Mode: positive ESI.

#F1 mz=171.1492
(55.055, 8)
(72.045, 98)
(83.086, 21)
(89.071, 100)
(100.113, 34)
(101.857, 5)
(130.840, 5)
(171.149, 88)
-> C9H19N2O+; most likely C9H18N2O as [M+H]+. No structure assigned. tR 7.3 min.
Annotated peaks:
  171.149 C9H19N2O+ (precursor)
  100.113 C6H14N+ (C3H5NO lost)
  89.071 C3H9N2O+ (C6H10 lost)
  83.086 C6H11+ (C3H8N2O lost)
  72.045 C3H6NO+ (C6H13N lost)
  55.055 C4H7+

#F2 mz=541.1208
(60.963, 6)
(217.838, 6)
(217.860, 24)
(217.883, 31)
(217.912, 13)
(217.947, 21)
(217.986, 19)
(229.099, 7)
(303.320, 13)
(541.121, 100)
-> No annotation. tR 7.5 min.

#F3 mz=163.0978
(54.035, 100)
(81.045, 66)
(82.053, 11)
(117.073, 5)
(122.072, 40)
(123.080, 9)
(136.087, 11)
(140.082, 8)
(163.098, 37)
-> The ion is C8H11N4+. tR 8.0 min.
Annotated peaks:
  163.098 C8H11N4+ (precursor)
  136.087 C7H10N3+ (HCN lost)
  122.072 C6H8N3+ (C2H3N lost)
  81.045 C4H5N2+ (C4H6N2 lost)
  54.035 C3H4N+

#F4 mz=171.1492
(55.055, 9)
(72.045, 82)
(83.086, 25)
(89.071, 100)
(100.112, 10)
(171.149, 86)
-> C9H19N2O+; most likely C9H18N2O as [M+H]+. No structure assigned. tR 8.2 min.
Structure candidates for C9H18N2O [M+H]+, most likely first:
  3-Cyclohexyl-1,1-dimethylurea, CN(C)C(=O)NC1CCCCC1, p=28%
  not listed, p=72%
Annotated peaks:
  171.149 C9H19N2O+ (precursor)
  100.112 C6H14N+ (C3H5NO lost)
  89.071 C3H9N2O+ (C6H10 lost)
  83.086 C6H11+ (C3H8N2O lost)
  72.045 C3H6NO+ (C6H13N lost)
  55.055 C4H7+

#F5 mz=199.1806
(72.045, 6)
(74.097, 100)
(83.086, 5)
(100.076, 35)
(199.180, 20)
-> C11H23N2O+; most likely C11H22N2O as [M+H]+. No structure assigned. tR 8.2 min.
Structure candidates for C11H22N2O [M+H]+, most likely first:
  3-cyclohexyl-1,1-diethylurea, CCN(CC)C(=O)NC1CCCCC1, p=20%
  not listed, p=80%
Annotated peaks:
  199.180 C11H23N2O+ (precursor)
  100.076 C5H10NO+ (C6H13N lost)
  83.086 C6H11+
  74.097 C4H12N+
  72.045 C3H6NO+

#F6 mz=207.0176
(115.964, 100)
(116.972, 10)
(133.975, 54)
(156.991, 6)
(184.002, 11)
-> No annotation. tR 8.2 min.

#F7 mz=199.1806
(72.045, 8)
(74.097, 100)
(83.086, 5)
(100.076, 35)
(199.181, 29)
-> C11H23N2O+; most likely C11H22N2O as [M+H]+. No structure assigned. Class: Organic carbonic acids and derivatives. tR 8.3 min.
Structure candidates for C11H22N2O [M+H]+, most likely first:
  3-cyclohexyl-1,1-diethylurea, CCN(CC)C(=O)NC1CCCCC1, p=20%
  not listed, p=80%
Annotated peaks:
  199.181 C11H23N2O+ (precursor)
  100.076 C5H10NO+ (C6H13N lost)
  83.086 C6H11+
  74.097 C4H12N+
  72.045 C3H6NO+

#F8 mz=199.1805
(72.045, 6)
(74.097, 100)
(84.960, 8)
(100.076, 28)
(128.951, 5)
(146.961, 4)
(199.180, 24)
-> C11H23N2O+; most likely C11H22N2O as [M+H]+. No structure assigned. Class: Organic carbonic acids and derivatives. tR 8.4 min.
Structure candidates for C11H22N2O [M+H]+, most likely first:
  3-cyclohexyl-1,1-diethylurea, CCN(CC)C(=O)NC1CCCCC1, p=20%
  not listed, p=80%
Annotated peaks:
  199.180 C11H23N2O+ (precursor)
  100.076 C5H10NO+ (C6H13N lost)
  74.097 C4H12N+
  72.045 C3H6NO+

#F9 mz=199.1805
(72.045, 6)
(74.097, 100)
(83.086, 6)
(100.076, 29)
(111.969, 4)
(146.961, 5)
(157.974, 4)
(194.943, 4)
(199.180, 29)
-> C11H23N2O+; most likely C11H22N2O as [M+H]+. No structure assigned. tR 8.6 min.
Structure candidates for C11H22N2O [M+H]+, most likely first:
  3-cyclohexyl-1,1-diethylurea, CCN(CC)C(=O)NC1CCCCC1, p=20%
  not listed, p=80%
Annotated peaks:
  199.180 C11H23N2O+ (precursor)
  100.076 C5H10NO+ (C6H13N lost)
  83.086 C6H11+
  74.097 C4H12N+
  72.045 C3H6NO+

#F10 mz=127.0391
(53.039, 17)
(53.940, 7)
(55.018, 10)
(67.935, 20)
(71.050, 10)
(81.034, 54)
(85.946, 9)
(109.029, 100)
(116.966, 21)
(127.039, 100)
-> The ion is C6H7O3+. tR 8.8 min.
Annotated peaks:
  127.039 C6H7O3+ (precursor)
  109.029 C6H5O2+ (H2O lost)
  81.034 C5H5O+ (CH2O2 lost)
  71.050 C4H7O+ (C2O2 lost)
  55.018 C3H3O+ (C3H4O2 lost)
  53.039 C4H5+ (C2H2O3 lost)

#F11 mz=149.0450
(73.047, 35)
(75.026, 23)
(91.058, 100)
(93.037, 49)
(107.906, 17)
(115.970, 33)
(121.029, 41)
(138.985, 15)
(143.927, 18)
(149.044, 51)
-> No annotation. tR 8.8 min.

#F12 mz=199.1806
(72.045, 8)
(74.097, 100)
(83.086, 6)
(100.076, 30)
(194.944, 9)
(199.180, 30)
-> C11H23N2O+; most likely C11H22N2O as [M+H]+. No structure assigned. tR 8.8 min.
Structure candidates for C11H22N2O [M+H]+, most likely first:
  3-cyclohexyl-1,1-diethylurea, CCN(CC)C(=O)NC1CCCCC1, p=20%
  not listed, p=80%
Annotated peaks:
  199.180 C11H23N2O+ (precursor)
  100.076 C5H10NO+ (C6H13N lost)
  83.086 C6H11+
  74.097 C4H12N+
  72.045 C3H6NO+

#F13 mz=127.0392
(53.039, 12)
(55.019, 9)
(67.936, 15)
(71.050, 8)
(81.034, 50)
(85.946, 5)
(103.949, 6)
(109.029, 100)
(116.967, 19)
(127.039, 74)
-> The ion is C6H7O3+. tR 8.9 min.
Annotated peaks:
  127.039 C6H7O3+ (precursor)
  109.029 C6H5O2+ (H2O lost)
  81.034 C5H5O+ (CH2O2 lost)
  71.050 C4H7O+ (C2O2 lost)
  55.019 C3H3O+ (C3H4O2 lost)
  53.039 C4H5+ (C2H2O3 lost)

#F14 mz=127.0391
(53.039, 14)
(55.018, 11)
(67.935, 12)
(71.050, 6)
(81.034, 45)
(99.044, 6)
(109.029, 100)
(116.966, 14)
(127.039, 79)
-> The ion is C6H7O3+. tR 8.9 min.
Annotated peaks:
  127.039 C6H7O3+ (precursor)
  109.029 C6H5O2+ (H2O lost)
  99.044 C5H7O2+ (CO lost)
  81.034 C5H5O+ (CH2O2 lost)
  71.050 C4H7O+ (C2O2 lost)
  55.018 C3H3O+ (C3H4O2 lost)
  53.039 C4H5+ (C2H2O3 lost)

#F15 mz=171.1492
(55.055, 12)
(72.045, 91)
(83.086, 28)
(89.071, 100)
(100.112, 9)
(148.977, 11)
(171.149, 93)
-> C9H19N2O+; most likely C9H18N2O as [M+H]+. No structure assigned. tR 9.0 min.
Structure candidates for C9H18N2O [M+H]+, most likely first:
  3-Cyclohexyl-1,1-dimethylurea, CN(C)C(=O)NC1CCCCC1, p=28%
  not listed, p=72%
Annotated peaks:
  171.149 C9H19N2O+ (precursor)
  100.112 C6H14N+ (C3H5NO lost)
  89.071 C3H9N2O+ (C6H10 lost)
  83.086 C6H11+ (C3H8N2O lost)
  72.045 C3H6NO+ (C6H13N lost)
  55.055 C4H7+

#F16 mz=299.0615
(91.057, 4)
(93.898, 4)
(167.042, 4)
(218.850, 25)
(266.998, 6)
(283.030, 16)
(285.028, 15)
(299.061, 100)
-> Unknown. tR 9.0 min.

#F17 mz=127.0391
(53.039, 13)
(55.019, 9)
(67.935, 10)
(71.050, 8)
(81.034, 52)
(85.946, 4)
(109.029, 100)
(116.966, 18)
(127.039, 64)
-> The ion is C6H7O3+. tR 9.0 min.
Annotated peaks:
  127.039 C6H7O3+ (precursor)
  109.029 C6H5O2+ (H2O lost)
  81.034 C5H5O+ (CH2O2 lost)
  71.050 C4H7O+ (C2O2 lost)
  55.019 C3H3O+ (C3H4O2 lost)
  53.039 C4H5+ (C2H2O3 lost)

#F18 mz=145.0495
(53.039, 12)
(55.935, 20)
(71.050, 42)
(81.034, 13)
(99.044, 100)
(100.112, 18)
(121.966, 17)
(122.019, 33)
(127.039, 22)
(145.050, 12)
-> The ion is C6H9O4+. Possibly formed in the source. tR 9.0 min.
Annotated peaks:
  145.050 C6H9O4+ (precursor)
  127.039 C6H7O3+ (H2O lost)
  99.044 C5H7O2+ (CH2O2 lost)
  81.034 C5H5O+ (CH2O2 + H2O lost)
  71.050 C4H7O+ (C2H2O3 lost)
  53.039 C4H5+ (C2H4O4 lost)

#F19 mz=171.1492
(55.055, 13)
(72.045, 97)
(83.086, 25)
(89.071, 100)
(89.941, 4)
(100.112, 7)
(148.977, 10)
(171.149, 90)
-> C9H19N2O+; most likely C9H18N2O as [M+H]+. No structure assigned. tR 9.0 min.
Structure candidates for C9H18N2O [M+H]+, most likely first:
  3-Cyclohexyl-1,1-dimethylurea, CN(C)C(=O)NC1CCCCC1, p=28%
  not listed, p=72%
Annotated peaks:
  171.149 C9H19N2O+ (precursor)
  100.112 C6H14N+ (C3H5NO lost)
  89.071 C3H9N2O+ (C6H10 lost)
  83.086 C6H11+ (C3H8N2O lost)
  72.045 C3H6NO+ (C6H13N lost)
  55.055 C4H7+

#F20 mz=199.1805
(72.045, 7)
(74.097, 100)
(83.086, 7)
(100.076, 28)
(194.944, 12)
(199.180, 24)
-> C11H23N2O+; most likely C11H22N2O as [M+H]+. No structure assigned. tR 9.0 min.
Structure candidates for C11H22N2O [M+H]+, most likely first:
  3-cyclohexyl-1,1-diethylurea, CCN(CC)C(=O)NC1CCCCC1, p=20%
  not listed, p=80%
Annotated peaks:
  199.180 C11H23N2O+ (precursor)
  100.076 C5H10NO+ (C6H13N lost)
  83.086 C6H11+
  74.097 C4H12N+
  72.045 C3H6NO+

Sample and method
MS platform: Q Exactive HF
Method: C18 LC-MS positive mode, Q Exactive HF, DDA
Run type: blank
Study: Botrytis-Bacillus - Interaction
Keywords: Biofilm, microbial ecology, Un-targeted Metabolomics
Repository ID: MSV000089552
